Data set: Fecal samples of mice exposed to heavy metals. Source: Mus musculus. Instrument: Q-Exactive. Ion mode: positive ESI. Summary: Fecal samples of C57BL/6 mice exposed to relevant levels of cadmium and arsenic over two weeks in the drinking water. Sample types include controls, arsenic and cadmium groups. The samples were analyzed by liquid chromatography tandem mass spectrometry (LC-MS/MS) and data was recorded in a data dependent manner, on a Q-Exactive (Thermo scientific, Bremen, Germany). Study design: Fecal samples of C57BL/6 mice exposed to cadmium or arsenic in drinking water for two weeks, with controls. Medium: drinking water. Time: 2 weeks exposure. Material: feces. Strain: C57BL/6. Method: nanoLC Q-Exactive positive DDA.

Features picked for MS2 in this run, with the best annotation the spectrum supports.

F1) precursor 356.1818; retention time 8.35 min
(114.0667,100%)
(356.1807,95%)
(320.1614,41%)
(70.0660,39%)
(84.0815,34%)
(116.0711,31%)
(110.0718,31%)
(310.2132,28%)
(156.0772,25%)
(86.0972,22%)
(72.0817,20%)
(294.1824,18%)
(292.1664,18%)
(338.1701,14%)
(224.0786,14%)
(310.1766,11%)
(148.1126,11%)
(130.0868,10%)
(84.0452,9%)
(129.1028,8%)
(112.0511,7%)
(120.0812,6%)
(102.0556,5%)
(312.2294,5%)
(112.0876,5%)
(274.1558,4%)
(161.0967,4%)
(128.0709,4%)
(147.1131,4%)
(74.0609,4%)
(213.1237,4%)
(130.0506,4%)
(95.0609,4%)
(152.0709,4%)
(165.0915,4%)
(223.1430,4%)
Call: The ion is C16H26N3O6+. (p = 0.98).
Fragment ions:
70.0660 C4H8N+
72.0817 C4H10N+
74.0609 C3H8NO+
84.0452 C4H6NO+
84.0815 C5H10N+
86.0972 C5H12N+
102.0556 C4H8NO2+
110.0718 C5H8N3+
112.0511 C4H6N3O+
112.0876 C5H10N3+
114.0667 C4H8N3O+
120.0812 C8H10N+
128.0709 C6H10NO2+
129.1028 C6H13N2O+
130.0868 C6H12NO2+
147.1131 C6H15N2O2+
148.1126 C10H14N+
156.0772 C6H10N3O2+
161.0967 C11H13O+
274.1558 C15H20N3O2+ (loss of CH6O4)
292.1664 C15H22N3O3+ (loss of CH2O2 + H2O)
294.1824 C15H24N3O3+ (loss of CH2O3)
310.1766 C15H24N3O4+ (loss of CH2O2)
320.1614 C16H22N3O4+ (loss of 2 H2O)
356.1807 C16H26N3O6+ (precursor)

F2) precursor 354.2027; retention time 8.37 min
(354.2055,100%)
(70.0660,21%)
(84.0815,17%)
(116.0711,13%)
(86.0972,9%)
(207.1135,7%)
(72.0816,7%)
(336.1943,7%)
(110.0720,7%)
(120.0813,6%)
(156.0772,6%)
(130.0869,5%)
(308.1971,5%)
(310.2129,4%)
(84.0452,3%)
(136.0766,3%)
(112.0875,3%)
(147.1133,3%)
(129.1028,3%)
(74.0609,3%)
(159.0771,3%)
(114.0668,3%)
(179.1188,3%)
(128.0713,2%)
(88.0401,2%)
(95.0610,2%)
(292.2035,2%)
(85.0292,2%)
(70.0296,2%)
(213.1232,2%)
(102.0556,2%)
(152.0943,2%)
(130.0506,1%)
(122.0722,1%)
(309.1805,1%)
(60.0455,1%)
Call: The ion is C17H28N3O5+. (p = 0.98).
Fragment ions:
60.0455 C2H6NO+
70.0296 C3H4NO+
70.0660 C4H8N+
72.0816 C4H10N+
74.0609 C3H8NO+
84.0452 C4H6NO+
84.0815 C5H10N+
85.0292 C4H5O2+
86.0972 C5H12N+
88.0401 C3H6NO2+
95.0610 C5H7N2+
102.0556 C4H8NO2+
110.0720 C5H8N3+
112.0875 C5H10N3+
114.0668 C4H8N3O+
116.0711 C5H10NO2+
120.0813 C8H10N+
122.0722 C6H8N3+
128.0713 C6H10NO2+
129.1028 C6H13N2O+
130.0506 C5H8NO3+
130.0869 C6H12NO2+
136.0766 C8H10NO+
147.1133 C6H15N2O2+
156.0772 C6H10N3O2+
159.0771 C6H11N2O3+
179.1188 C10H15N2O+
207.1135 C11H15N2O2+
292.2035 C16H26N3O2+ (loss of CH2O3)
308.1971 C16H26N3O3+ (loss of CH2O2)
310.2129 C16H28N3O3+ (loss of CO2)
336.1943 C17H26N3O4+ (loss of H2O)
354.2055 C17H28N3O5+ (precursor)

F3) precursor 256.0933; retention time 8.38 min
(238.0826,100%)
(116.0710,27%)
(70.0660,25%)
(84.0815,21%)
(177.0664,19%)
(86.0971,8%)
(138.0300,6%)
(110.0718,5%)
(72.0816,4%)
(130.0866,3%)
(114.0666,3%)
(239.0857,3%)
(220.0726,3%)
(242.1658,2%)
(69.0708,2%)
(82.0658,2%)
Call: Likely formula C10H13N3O5 ([M+H]+, ion C10H14N3O5+). (p = 0.74).
Fragment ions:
70.0660 C4H8N+
84.0815 C5H10N+
110.0718 C5H8N3+
116.0710 C5H10NO2+
138.0300 C5H4N3O2+
177.0664 C9H9N2O2+ (loss of CH5NO3)
238.0826 C10H12N3O4+ (loss of H2O)

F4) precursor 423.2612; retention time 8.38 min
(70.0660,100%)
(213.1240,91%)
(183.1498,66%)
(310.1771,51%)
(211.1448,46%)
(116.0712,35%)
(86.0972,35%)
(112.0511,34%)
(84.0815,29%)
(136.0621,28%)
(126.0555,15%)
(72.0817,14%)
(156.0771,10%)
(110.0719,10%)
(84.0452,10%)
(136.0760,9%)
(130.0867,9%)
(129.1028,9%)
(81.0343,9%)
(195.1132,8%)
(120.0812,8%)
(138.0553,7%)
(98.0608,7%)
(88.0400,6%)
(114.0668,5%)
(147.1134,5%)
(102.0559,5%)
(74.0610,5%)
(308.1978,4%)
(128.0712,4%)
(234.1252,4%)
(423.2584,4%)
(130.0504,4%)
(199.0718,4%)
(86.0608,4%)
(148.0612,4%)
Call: Likely formula C21H34N4O5 ([M+H]+, ion C21H35N4O5+). Likely class: Polypeptides. (p = 0.96).
Possible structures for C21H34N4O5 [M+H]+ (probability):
CC(C)CC(N)C(=O)N1CCCC1C(=O)N1CCCC1C(=O)N1CCCC1C(=O)O (in silico): 12%
CCC(C)C(N)C(=O)N1CCCC1C(=O)N1CCCC1C(=O)N1CCCC1C(=O)O (in silico): 9%
none of these: 79%
Fragment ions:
70.0660 C4H8N+
72.0817 C4H10N+
74.0610 C3H8NO+
81.0343 C5H5O+
84.0452 C4H6NO+
84.0815 C5H10N+
86.0972 C5H12N+
88.0400 C3H6NO2+
98.0608 C5H8NO+
102.0559 C4H8NO2+
110.0719 C5H8N3+
112.0511 C4H6N3O+
114.0668 C4H8N3O+
116.0712 C5H10NO2+
120.0812 C8H10N+
126.0555 C6H8NO2+
128.0712 C6H10NO2+
129.1028 C6H13N2O+
130.0867 C6H12NO2+
136.0760 C8H10NO+
138.0553 C7H8NO2+
147.1134 C6H15N2O2+
156.0771 C6H10N3O2+
183.1498 C10H19N2O+
195.1132 C10H15N2O2+
211.1448 C11H19N2O2+
213.1240 C10H17N2O3+
234.1252 C12H16N3O2+
308.1978 C16H26N3O3+
310.1771 C15H24N3O4+
423.2584 C21H35N4O5+ (precursor)

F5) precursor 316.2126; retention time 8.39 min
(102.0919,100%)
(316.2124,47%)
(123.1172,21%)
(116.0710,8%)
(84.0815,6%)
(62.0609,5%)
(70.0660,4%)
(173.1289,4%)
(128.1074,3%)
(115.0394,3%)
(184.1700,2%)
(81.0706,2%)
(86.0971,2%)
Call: Likely formula C16H29NO5 ([M+H]+, ion C16H30NO5+). Likely class: Fatty Acyls. (p = 0.97).
Possible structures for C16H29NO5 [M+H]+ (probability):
COC(=O)CCC(=O)OCCN1C(C)(C)CC(O)CC1(C)C: 10%
CC1(C)CC(OC(=O)CCCC(=O)O)CC(C)(C)N1CCO (in silico): 4%
COC(=O)CCC(=O)OC1CC(C)(C)N(CCO)C(C)(C)C1 (in silico): 4%
none of these: 82%
Fragment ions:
62.0609 C2H8NO+
70.0660 C4H8N+
84.0815 C5H10N+
102.0919 C5H12NO+
116.0710 C5H10NO2+
123.1172 C9H15+
316.2124 C16H30NO5+ (precursor)

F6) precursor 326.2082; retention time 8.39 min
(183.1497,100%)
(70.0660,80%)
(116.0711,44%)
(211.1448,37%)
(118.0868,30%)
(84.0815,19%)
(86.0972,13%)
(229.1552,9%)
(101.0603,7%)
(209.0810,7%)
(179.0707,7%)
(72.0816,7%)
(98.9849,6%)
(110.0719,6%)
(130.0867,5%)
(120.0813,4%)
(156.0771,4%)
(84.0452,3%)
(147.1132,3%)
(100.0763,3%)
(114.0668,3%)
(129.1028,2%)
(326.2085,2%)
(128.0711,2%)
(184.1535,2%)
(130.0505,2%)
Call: Likely formula C16H27N3O4 ([M+H]+, ion C16H28N3O4+). (p = 0.98).
Possible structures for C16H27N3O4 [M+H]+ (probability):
Pro-Ile-Pro, CCC(C)C(NC(=O)C1CCCN1)C(=O)N1CCCC1C(=O)O: 13%
Ile-Pro-Pro, CCC(C)C(N)C(=O)N1CCCC1C(=O)N1CCCC1C(=O)O: 8%
none of these: 79%
Fragment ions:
70.0660 C4H8N+
72.0816 C4H10N+
84.0815 C5H10N+
86.0972 C5H12N+
101.0603 C5H9O2+
110.0719 C5H8N3+
116.0711 C5H10NO2+
118.0868 C5H12NO2+
120.0813 C8H10N+
130.0867 C6H12NO2+
179.0707 C10H11O3+
183.1497 C10H19N2O+
209.0810 C11H13O4+
211.1448 C11H19N2O2+
229.1552 C11H21N2O3+ (loss of C5H7NO)
326.2085 C16H28N3O4+ (precursor)

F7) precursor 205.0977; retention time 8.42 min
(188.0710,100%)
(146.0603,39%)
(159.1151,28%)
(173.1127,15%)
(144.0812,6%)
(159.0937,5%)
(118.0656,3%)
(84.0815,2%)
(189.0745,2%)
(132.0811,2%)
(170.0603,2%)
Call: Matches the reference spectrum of Tryptophan. Formula C11H12N2O2, ion [M+H]+, structure NC(Cc1c[nH]c2ccccc12)C(=O)O. The spectrum does not separate it from O=C(O)CNCc1c[nH]c2ccccc12. Class: Organoheterocyclic compounds / Indoles and derivatives.
Fragment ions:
118.0656 C8H8N+ (loss of C3H5NO2)
132.0811 C9H10N+ (loss of C2H3NO2)
144.0812 C10H10N+ (loss of CH3NO2)
146.0603 C9H8NO+ (loss of C2H5NO)
170.0603 C11H8NO+ (loss of H2O + NH3)
188.0710 C11H10NO2+ (loss of NH3)

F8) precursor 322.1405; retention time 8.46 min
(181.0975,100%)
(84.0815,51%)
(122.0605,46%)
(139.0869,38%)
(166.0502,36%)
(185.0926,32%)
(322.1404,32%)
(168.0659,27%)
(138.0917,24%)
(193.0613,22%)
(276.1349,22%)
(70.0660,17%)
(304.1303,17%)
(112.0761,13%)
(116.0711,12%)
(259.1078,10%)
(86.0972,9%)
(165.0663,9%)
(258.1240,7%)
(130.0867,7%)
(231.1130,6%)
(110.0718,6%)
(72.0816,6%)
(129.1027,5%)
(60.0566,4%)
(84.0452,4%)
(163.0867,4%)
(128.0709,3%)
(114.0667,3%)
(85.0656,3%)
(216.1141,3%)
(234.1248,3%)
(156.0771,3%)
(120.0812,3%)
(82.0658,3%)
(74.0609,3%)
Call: The ion is C15H20N3O5+. (p = 0.98).
Fragment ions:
70.0660 C4H8N+
72.0816 C4H10N+
84.0452 C4H6NO+
84.0815 C5H10N+
86.0972 C5H12N+
110.0718 C5H8N3+
112.0761 C6H10NO+
116.0711 C5H10NO2+
122.0605 C7H8NO+
129.1027 C6H13N2O+
130.0867 C6H12NO2+
138.0917 C8H12NO+
139.0869 C7H11N2O+
165.0663 C8H9N2O2+
166.0502 C8H8NO3+
168.0659 C8H10NO3+
181.0975 C9H13N2O2+
185.0926 C8H13N2O3+
193.0613 C9H9N2O3+
231.1130 C13H15N2O2+ (loss of C2H5NO3)
258.1240 C14H16N3O2+ (loss of CH2O2 + H2O)
259.1078 C14H15N2O3+ (loss of CH5NO2)
276.1349 C14H18N3O3+ (loss of CH2O2)
304.1303 C15H18N3O4+ (loss of H2O)
322.1404 C15H20N3O5+ (precursor)
